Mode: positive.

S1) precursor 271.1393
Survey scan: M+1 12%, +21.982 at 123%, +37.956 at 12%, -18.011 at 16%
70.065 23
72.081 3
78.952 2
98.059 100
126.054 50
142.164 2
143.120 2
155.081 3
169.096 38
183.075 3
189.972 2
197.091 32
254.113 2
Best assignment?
Likely formula C11H18N4O4 ([M+H]+, ion C11H19N4O4+). Class: Carboxylic acids and derivatives. Estimated probability 0.99. Retention 271 s. Collision energy 35.
Peak formulas, by exact mass: 70.065: C4H8N+; 98.059: C5H8NO+; 126.054: C6H8NO2+; 169.096: C8H13N2O2+; 197.091: C9H13N2O3+
Possible structures for C11H18N4O4 [M+H]+ (probability): CC(NC(=O)C1CCCN1C=O)C(=O)NCC(N)=O (in silico): 15%; something else: 85%

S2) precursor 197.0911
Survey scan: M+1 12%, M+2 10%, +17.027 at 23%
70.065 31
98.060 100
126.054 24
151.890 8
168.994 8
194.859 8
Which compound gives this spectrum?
The ion is C9H13N2O3+. Estimated probability 0.99. Retention 270 s. Collision energy 35.
Peak formulas, by exact mass: 70.065: C4H8N+; 98.060: C5H8NO+; 126.054: C6H8NO2+
Possible structures for C9H14N2O4 [M+H-H2O]+ (probability): 2-[[2-(2-oxopyrrolidin-1-yl)acetyl]amino]propanoic acid, CC(NC(=O)CN1CCCC1=O)C(=O)O: 23%; something else: 77%

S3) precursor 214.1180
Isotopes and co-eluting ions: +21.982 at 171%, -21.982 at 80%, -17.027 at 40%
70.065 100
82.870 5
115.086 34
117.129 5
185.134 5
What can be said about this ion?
The ion is C9H16N3O3+. Estimated probability 0.92. Retention 259 s. Collision energy 35.
Peak formulas, by exact mass: 70.065: C4H8N+; 115.086: C5H11N2O+
Possible structures for C9H15N3O3 [M+H]+ (probability): 1-(2-acetamidoacetyl)pyrrolidine-2-carboxamide, CC(=O)NCC(=O)N1CCCC1C(N)=O: 10%; 1-(2-formamidopropanoyl)pyrrolidine-2-carboxamide, CC(NC=O)C(=O)N1CCCC1C(N)=O (in silico): 7%; something else: 83%

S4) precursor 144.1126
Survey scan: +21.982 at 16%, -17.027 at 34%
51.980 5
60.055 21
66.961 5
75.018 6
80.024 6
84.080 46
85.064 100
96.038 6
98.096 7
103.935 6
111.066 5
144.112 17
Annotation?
Likely formula C6H13N3O ([M+H]+, ion C6H14N3O+). Estimated probability 0.97. Retention 275 s. Collision energy 35.
Peak formulas, by exact mass: 84.080: C5H10N+; 85.064: C5H9O+; 144.112: C6H14N3O+ (precursor)
Possible structures for C6H13N3O [M+H]+ (probability): 2-(4-oxopentyl)guanidine, CC(=O)CCCN=C(N)N: 28%; something else: 72%

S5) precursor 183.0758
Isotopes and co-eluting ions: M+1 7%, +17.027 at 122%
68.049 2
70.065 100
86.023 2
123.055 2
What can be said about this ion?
Likely formula C8H10N2O3 ([M+H]+, ion C8H11N2O3+). Estimated probability 0.86. Retention 266 s. Collision energy 35.
Peak formulas, by exact mass: 70.065: C4H8N+

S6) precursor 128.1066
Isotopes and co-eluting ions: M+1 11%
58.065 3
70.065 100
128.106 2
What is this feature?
Likely formula C7H13NO ([M+H]+, ion C7H14NO+). Estimated probability 0.97. Retention 259 s. Collision energy 35.
Peak formulas, by exact mass: 70.065: C4H8N+; 128.106: C7H14NO+ (precursor)
Possible structures for C7H13NO [M+H]+ (probability): 1-[(2R)-Pyrrolidin-2-yl]propan-2-one, CC(=O)CC1CCCN1: 20%; something else: 80%

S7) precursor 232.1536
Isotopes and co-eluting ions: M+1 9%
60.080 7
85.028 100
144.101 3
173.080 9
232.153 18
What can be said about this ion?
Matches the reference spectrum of CAR 4:0: C11H22NO4, ion [M]+. Retention 248 s. Collision energy 35.
Peak formulas, by exact mass: 60.080: C3H10N+; 85.028: C4H5O2+; 144.101: C7H14NO2+; 173.080: C8H13O4+; 232.153: C11H22NO4+ (precursor)

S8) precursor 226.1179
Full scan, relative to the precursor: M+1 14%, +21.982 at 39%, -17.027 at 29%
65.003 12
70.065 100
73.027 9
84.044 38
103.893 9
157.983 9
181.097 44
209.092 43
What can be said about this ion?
Likely formula C10H15N3O3 ([M+H]+, ion C10H16N3O3+). Estimated probability 0.86. Retention 278 s. Collision energy 35.
Peak formulas, by exact mass: 70.065: C4H8N+; 73.027: C3H5O2+; 84.044: C4H6NO+; 181.097: C9H13N2O2+; 209.092: C10H13N2O3+
Possible structures for C10H15N3O3 [M+H]+ (probability): NC(=O)CCC1NC(=O)C2CCCN2C1=O (in silico): 20%; NC(=O)C1CCC(=O)N2CCCC2C(=O)N1: 4%; NC(=O)C1CCCN1C(=O)C1CCC(=O)N1: 3%; something else: 73%

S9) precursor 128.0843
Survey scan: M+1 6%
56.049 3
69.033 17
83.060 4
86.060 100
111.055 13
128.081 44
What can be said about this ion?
Likely formula C5H9N3O ([M+H]+, ion C5H10N3O+). Estimated probability 0.90. Retention 290 s. Collision energy 35.
Peak formulas, by exact mass: 69.033: C4H5O+; 86.060: C4H8NO+; 111.055: C5H7N2O+; 128.081: C5H10N3O+ (precursor)
Possible structures for C5H11N3O2 [M+H-H2O]+ (probability): 4-guanidinobutanoic acid, NC(N)=NCCCC(=O)O: 11%; something else: 89%

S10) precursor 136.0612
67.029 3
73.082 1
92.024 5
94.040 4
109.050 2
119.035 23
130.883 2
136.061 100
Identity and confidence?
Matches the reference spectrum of Adenine. Formula C5H5N5, ion [M+H]+, structure Nc1ncnc2[nH]cnc12. Retention 286 s. Collision energy 35.
Peak formulas, by exact mass: 67.029: C3H3N2+; 92.024: C4H2N3+; 94.040: C4H4N3+; 109.050: C4H5N4+; 119.035: C5H3N4+; 136.061: C5H6N5+ (precursor)

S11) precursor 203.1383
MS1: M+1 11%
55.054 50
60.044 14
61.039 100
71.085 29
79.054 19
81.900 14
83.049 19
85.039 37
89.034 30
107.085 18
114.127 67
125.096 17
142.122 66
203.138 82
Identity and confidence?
The ion is C9H19N2O3+. Estimated probability 1.00. Retention 254 s. Collision energy 35.
Peak formulas, by exact mass: 55.054: C4H7+; 60.044: C2H6NO+; 71.085: C5H11+; 79.054: C6H7+; 83.049: C5H7O+; 85.039: C3H5N2O+; 89.034: C2H5N2O2+; 107.085: C8H11+; 114.127: C7H16N+; 125.096: C8H13O+; 142.122: C8H16NO+; 203.138: C9H19N2O3+ (precursor)

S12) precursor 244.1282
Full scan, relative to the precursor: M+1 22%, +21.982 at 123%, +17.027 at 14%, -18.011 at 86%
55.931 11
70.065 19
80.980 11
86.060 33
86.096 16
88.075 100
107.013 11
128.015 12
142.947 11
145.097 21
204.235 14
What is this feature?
The ion is C10H18N3O4+. Estimated probability 0.98. Retention 279 s. Collision energy 35.
Peak formulas, by exact mass: 70.065: C4H8N+; 86.060: C4H8NO+; 86.096: C5H12N+; 88.075: C4H10NO+; 145.097: C6H13N2O2+
Possible structures for C10H17N3O4 [M+H]+ (probability): CC(=O)NCC(=O)NCC(=O)N1CCOCC1 (in silico): 14%; something else: 86%

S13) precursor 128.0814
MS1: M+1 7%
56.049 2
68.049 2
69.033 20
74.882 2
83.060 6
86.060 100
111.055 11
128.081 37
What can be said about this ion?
The ion is C5H10N3O+. Estimated probability 1.00. Retention 247 s. Collision energy 35.
Peak formulas, by exact mass: 69.033: C4H5O+; 83.060: C4H7N2+; 86.060: C4H8NO+; 111.055: C5H7N2O+; 128.081: C5H10N3O+ (precursor)
Possible structures (probability): 4-guanidinobutanoic acid, NC(N)=NCCCC(=O)O as [M+H-H2O]+: 7%; NC1=NCCCC(=O)N1 as [M+H]+ (in silico): 4%; something else: 89%

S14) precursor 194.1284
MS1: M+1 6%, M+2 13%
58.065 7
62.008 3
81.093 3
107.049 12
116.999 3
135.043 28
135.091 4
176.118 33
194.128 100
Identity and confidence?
The ion is C10H16N3O+. Estimated probability 0.98. Retention 287 s. Collision energy 35.
Peak formulas, by exact mass: 58.065: C3H8N+; 107.049: C7H7O+; 135.091: C8H11N2+; 176.118: C10H14N3+; 194.128: C10H16N3O+ (precursor)

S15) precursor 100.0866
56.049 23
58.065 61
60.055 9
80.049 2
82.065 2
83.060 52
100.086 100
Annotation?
The ion is C4H10N3+. Estimated probability 1.00. Retention 264 s. Collision energy 35.
Peak formulas, by exact mass: 56.049: C3H6N+; 58.065: C3H8N+; 83.060: C4H7N2+; 100.086: C4H10N3+ (precursor)

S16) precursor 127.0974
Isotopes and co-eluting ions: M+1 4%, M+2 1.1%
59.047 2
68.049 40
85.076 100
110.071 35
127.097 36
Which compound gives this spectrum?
Likely formula C5H10N4 ([M+H]+, ion C5H11N4+). Estimated probability 0.87. Retention 282 s. Collision energy 35.
Peak formulas, by exact mass: 68.049: C4H6N+; 85.076: C4H9N2+; 110.071: C5H8N3+; 127.097: C5H11N4+ (precursor)
Possible structures for C5H10N4 [M+H]+ (probability): 2-(3-cyanopropyl)guanidine, N#CCCCN=C(N)N: 49%; 5,6-dihydro-1H-pyridazine-2-carboximidamide, N=C(N)N1C=CCCN1: 4%; something else: 47%

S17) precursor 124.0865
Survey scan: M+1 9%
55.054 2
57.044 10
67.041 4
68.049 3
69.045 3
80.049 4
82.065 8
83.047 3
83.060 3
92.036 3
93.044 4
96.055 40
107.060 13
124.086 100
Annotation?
The ion is C6H10N3+. Estimated probability 1.00. Retention 256 s. Collision energy 35.
Peak formulas, by exact mass: 55.054: C4H7+; 57.044: C2H5N2+; 68.049: C4H6N+; 69.045: C3H5N2+; 80.049: C5H6N+; 82.065: C5H8N+; 83.060: C4H7N2+; 93.044: C5H5N2+; 96.055: C4H6N3+; 107.060: C6H7N2+; 124.086: C6H10N3+ (precursor)

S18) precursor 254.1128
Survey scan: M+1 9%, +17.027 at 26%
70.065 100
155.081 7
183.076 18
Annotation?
The ion is C11H16N3O4+. Class: Carboxylic acids and derivatives. Estimated probability 0.99. Retention 284 s. Collision energy 35.
Peak formulas, by exact mass: 70.065: C4H8N+; 155.081: C7H11N2O2+; 183.076: C8H11N2O3+

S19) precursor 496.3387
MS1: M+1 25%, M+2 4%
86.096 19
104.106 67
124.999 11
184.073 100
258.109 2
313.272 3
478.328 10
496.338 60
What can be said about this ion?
Lipid: LPC 16:0 (C24H50NO7P, [M+H]+). Retention 258 s. Collision energy 35.
Peak formulas, by exact mass: 86.096: C5H12N+; 104.106: C5H14NO+; 124.999: C2H6O4P+; 184.073: C5H15NO4P+; 478.328: C24H49NO6P+; 496.338: C24H51NO7P+ (precursor)

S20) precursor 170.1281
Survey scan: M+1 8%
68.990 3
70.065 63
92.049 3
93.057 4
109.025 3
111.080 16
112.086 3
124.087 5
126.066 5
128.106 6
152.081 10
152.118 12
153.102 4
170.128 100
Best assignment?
The ion is C8H16N3O+. Estimated probability 0.98. Retention 281 s. Collision energy 35.
Peak formulas, by exact mass: 70.065: C4H8N+; 92.049: C6H6N+; 111.080: C7H11O+; 112.086: C5H10N3+; 124.087: C6H10N3+; 126.066: C5H8N3O+; 128.106: C7H14NO+; 152.118: C8H14N3+; 153.102: C8H13N2O+; 170.128: C8H16N3O+ (precursor)

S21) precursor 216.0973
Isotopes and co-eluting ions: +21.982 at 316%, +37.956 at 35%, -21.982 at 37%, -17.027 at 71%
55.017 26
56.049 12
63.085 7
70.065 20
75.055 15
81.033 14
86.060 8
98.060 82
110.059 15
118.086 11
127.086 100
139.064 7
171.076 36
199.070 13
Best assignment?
Likely formula C8H13N3O4 ([M+H]+, ion C8H14N3O4+). Estimated probability 0.86. Retention 283 s. Collision energy 35.
Peak formulas, by exact mass: 55.017: C3H3O+; 56.049: C3H6N+; 70.065: C4H8N+; 75.055: C2H7N2O+; 81.033: C5H5O+; 86.060: C4H8NO+; 98.060: C5H8NO+; 110.059: C6H8NO+; 118.086: C5H12NO2+; 127.086: C6H11N2O+; 171.076: C7H11N2O3+; 199.070: C8H11N2O4+

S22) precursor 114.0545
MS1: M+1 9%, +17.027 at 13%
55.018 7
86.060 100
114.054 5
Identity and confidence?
The ion is C5H8NO2+. Estimated probability 1.00. Retention 248 s. Collision energy 35.
Peak formulas, by exact mass: 55.018: C3H3O+; 86.060: C4H8NO+; 114.054: C5H8NO2+ (precursor)
Possible structures (probability): 5-aminolevulinic acid, NCC(=O)CCC(=O)O as [M+H-H2O]+: 22%; N=C1CCCC(=O)O1 as [M+H]+ (in silico): 8%; Glutarimide, O=C1CCCC(=O)N1 as [M+H]+: 7%; something else: 63%

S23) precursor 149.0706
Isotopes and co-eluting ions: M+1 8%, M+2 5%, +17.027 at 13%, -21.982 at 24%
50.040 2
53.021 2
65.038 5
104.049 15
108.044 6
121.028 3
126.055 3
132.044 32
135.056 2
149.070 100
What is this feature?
The ion is C8H9N2O+. Estimated probability 1.00. Retention 287 s. Collision energy 35.
Peak formulas, by exact mass: 65.038: C5H5+; 104.049: C7H6N+; 108.044: C6H6NO+; 132.044: C8H6NO+; 149.070: C8H9N2O+ (precursor)

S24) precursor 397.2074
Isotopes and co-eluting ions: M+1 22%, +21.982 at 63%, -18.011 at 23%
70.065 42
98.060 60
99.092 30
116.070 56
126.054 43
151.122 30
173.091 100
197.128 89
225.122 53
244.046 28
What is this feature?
Likely formula C18H28N4O6 ([M+H]+, ion C18H29N4O6+). Class: Polypeptides. Estimated probability 0.94. Retention 281 s. Collision energy 35.
Peak formulas, by exact mass: 70.065: C4H8N+; 98.060: C5H8NO+; 99.092: C5H11N2+; 116.070: C5H10NO2+; 126.054: C6H8NO2+; 151.122: C9H15N2+; 173.091: C7H13N2O3+; 197.128: C10H17N2O2+; 225.122: C11H17N2O3+
Possible structures for C18H28N4O6 [M+H]+ (probability): CC(C)C(NC(=O)C1CCCN1C=O)C(=O)NCC(=O)N1CCCC1C(=O)O (in silico): 20%; something else: 80%

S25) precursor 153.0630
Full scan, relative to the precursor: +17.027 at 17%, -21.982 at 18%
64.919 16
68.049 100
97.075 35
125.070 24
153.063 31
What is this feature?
The ion is C5H10N2NaO2+. Another ion of the same compound would help confirm this. Estimated probability 0.95. Retention 248 s. Collision energy 35.
Peak formulas, by exact mass: 68.049: C4H6N+; 153.063: C5H10N2NaO2+ (precursor)

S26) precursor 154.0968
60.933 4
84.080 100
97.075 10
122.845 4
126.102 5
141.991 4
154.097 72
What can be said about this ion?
The ion is C7H12N3O+. Estimated probability 0.99. Retention 252 s. Collision energy 35.
Peak formulas, by exact mass: 84.080: C5H10N+; 97.075: C5H9N2+; 126.102: C6H12N3+; 154.097: C7H12N3O+ (precursor)

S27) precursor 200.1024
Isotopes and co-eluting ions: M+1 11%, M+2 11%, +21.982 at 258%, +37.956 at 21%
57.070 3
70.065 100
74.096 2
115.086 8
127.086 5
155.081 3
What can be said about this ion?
Likely formula C8H13N3O3 ([M+H]+, ion C8H14N3O3+). Class: Carboxylic acids and derivatives. Estimated probability 0.97. Retention 269 s. Collision energy 35.
Peak formulas, by exact mass: 70.065: C4H8N+; 115.086: C5H11N2O+; 127.086: C6H11N2O+
Possible structures for C8H13N3O3 [M+H]+ (probability): 1-(2-formamidoacetyl)pyrrolidine-2-carboxamide, NC(=O)C1CCCN1C(=O)CNC=O: 42%; something else: 58%

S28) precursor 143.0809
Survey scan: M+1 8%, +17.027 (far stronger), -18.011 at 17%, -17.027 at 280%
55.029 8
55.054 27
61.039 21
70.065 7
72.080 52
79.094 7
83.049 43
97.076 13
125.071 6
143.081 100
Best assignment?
Likely formula C6H10N2O2 ([M+H]+, ion C6H11N2O2+). Estimated probability 0.89. Retention 253 s. Collision energy 35.
Peak formulas, by exact mass: 55.029: C2H3N2+; 55.054: C4H7+; 70.065: C4H8N+; 72.080: C4H10N+; 83.049: C5H7O+; 97.076: C5H9N2+; 125.071: C6H9N2O+; 143.081: C6H11N2O2+ (precursor)
Possible structures for C6H10N2O2 [M+H]+ (probability): 2-amino-5-ethyl-5-methyl-1,3-oxazol-4-one, CCC1(C)OC(N)=NC1=O: 39%; 2-amino-5-propan-2-yl-1,3-oxazol-4-one, CC(C)C1OC(N)=NC1=O: 6%; 2-amino-5-propyl-1,3-oxazol-4-one, CCCC1OC(N)=NC1=O: 6%; something else: 49%

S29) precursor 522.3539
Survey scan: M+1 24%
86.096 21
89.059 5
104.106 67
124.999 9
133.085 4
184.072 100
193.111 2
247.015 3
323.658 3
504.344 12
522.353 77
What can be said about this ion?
lysophosphatidylcholine; LPC 18:1; C26H52NO7P; [M+H]+. The chain is known only by its carbons and double bonds. Retention 247 s. Collision energy 35.
Peak formulas, by exact mass: 86.096: C5H12N+; 104.106: C5H14NO+; 124.999: C2H6O4P+; 184.072: C5H15NO4P+; 522.353: C26H53NO7P+ (precursor)

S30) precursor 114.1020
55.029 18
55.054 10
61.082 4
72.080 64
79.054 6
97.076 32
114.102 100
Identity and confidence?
Likely formula C5H11N3 ([M+H]+, ion C5H12N3+). Estimated probability 0.96. Retention 257 s. Collision energy 35.
Peak formulas, by exact mass: 55.029: C2H3N2+; 55.054: C4H7+; 72.080: C4H10N+; 97.076: C5H9N2+; 114.102: C5H12N3+ (precursor)
Possible structures for C5H11N3 [M+H]+ (probability): 2-but-3-enylguanidine, C=CCCN=C(N)N: 5%; pyrrolidine-1-carboximidamide, N=C(N)N1CCCC1: 5%; 4,5,6,7-tetrahydro-1H-1,3-diazepin-2-amine, NC1=NCCCCN1: 3%; something else: 87%

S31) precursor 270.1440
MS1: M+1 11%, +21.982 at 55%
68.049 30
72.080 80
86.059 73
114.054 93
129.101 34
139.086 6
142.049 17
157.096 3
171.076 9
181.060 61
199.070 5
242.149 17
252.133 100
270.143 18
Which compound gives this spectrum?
Likely formula C12H19N3O4 ([M+H]+, ion C12H20N3O4+). Estimated probability 0.98. Retention 250 s. Collision energy 35.
Peak formulas, by exact mass: 68.049: C4H6N+; 72.080: C4H10N+; 86.059: C4H8NO+; 114.054: C5H8NO2+; 129.101: C6H13N2O+; 139.086: C7H11N2O+; 142.049: C6H8NO3+; 171.076: C7H11N2O3+; 181.060: C8H9N2O3+; 199.070: C8H11N2O4+; 242.149: C11H20N3O3+; 252.133: C12H18N3O3+; 270.143: C12H20N3O4+ (precursor)

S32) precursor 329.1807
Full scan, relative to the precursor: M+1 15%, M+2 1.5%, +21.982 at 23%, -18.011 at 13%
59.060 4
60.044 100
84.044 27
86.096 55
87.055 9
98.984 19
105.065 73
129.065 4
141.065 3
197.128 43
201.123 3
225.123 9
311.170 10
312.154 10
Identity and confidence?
Likely formula C14H24N4O5 ([M+H]+, ion C14H25N4O5+). Estimated probability 0.96. Retention 290 s. Collision energy 35.
Peak formulas, by exact mass: 60.044: C2H6NO+; 84.044: C4H6NO+; 86.096: C5H12N+; 87.055: C3H7N2O+; 105.065: C3H9N2O2+; 129.065: C5H9N2O2+; 197.128: C10H17N2O2+; 225.123: C11H17N2O3+; 311.170: C14H23N4O4+; 312.154: C14H22N3O5+
Possible structures for C14H24N4O5 [M+H]+ (probability): CC(C)CC(NC(=O)C1CCC(=O)N1)C(=O)NC(CO)C(N)=O (in silico): 15%; something else: 85%

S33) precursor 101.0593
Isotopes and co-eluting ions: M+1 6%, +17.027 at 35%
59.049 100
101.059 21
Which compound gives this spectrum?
The ion is C5H9O2+. May be an in-source fragment. Estimated probability 0.98. Retention 246 s. Collision energy 35.
Peak formulas, by exact mass: 59.049: C3H7O+; 101.059: C5H9O2+ (precursor)

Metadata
Acquired on: Obitrap ID-X Tribrid
Run type: pooled QC
Method: HILIC, positive ESI, metabolomics
Sample: material: Bone
Study: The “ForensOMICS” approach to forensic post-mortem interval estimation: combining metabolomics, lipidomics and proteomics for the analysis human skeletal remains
